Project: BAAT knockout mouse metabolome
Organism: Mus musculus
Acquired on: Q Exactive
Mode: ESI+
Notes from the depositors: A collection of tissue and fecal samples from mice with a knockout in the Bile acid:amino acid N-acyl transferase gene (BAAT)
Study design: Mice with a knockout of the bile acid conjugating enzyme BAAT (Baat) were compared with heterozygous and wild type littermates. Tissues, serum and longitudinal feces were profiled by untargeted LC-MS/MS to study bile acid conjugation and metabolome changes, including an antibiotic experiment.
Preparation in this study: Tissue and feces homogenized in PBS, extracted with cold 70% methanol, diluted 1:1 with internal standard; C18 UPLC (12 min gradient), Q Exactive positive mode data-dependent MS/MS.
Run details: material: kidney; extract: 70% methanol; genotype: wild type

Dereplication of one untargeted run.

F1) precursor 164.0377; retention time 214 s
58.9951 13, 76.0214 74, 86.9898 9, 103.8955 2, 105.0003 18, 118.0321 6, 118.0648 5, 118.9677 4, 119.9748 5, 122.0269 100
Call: Putatively N-acetyl-l-cysteine (C5H9NO3S, [M+H]+): CC(O)=NC(CS)C(=O)O

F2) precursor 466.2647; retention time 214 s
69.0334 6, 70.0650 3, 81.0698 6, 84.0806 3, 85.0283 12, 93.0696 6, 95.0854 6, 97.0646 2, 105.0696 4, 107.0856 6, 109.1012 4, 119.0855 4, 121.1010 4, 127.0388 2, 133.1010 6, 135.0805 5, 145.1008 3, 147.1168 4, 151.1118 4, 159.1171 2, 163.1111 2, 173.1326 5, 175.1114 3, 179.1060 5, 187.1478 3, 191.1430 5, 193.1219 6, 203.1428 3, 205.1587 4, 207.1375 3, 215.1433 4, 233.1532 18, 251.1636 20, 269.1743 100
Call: C21H36O10, [M+NH4]+: Atractyloside A or an isomer (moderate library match). OC1C(CO)OC(OC(C)(C)C2CCC(O)(CO)C3CC(=O)C(C)(O)C3C2)C(O)C1O. Class: Lipids and lipid-like molecules > Prenol lipids.

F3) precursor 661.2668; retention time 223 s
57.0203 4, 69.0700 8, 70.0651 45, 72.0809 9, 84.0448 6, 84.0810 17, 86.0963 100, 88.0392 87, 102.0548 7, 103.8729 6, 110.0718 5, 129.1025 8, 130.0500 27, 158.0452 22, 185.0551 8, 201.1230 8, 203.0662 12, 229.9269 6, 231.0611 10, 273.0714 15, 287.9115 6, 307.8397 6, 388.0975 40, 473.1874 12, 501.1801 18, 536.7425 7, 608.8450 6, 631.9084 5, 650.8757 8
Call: C26H41N6O14+; most likely C26H40N6O14 as [M+H]+. No structure assigned. Class: Carboxylic acids and derivatives. (p = 0.91).
Candidates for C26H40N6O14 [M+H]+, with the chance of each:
  20% CCC(C)C(NC(=O)C(CC(=O)O)NC(=O)C(CC(=O)O)NC(=O)C(CC(=O)O)NC(C)=O)C(=O)NC(C)C(=O)NC(C)C(=O)O (in silico)
  80% something else

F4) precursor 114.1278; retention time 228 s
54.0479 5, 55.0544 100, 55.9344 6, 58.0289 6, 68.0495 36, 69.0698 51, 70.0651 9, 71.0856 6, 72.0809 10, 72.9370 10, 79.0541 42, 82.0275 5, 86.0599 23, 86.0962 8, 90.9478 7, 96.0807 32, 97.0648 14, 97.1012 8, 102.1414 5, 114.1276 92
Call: C7H16N+; most likely C7H15N as [M+H]+. No structure assigned. (p = 0.95).
Candidates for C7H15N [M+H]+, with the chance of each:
  12% Azocane, C1CCCNCCC1
  5% 2,6-Dimethylpiperidine, CC1CCCC(C)N1
  5% 2-ethylpiperidine, CCC1CCCCN1
  4% 2,4-dimethylpiperidine, CC1CCNC(C)C1
  74% something else

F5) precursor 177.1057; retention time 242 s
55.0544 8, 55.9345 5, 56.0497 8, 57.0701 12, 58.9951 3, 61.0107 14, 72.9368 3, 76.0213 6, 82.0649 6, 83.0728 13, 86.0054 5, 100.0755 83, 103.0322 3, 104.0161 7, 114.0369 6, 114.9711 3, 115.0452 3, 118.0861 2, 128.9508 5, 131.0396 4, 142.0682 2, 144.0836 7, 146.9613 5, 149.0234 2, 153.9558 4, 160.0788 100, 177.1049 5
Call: Ion formula probably C7H17N2OS+. (p = 0.65)
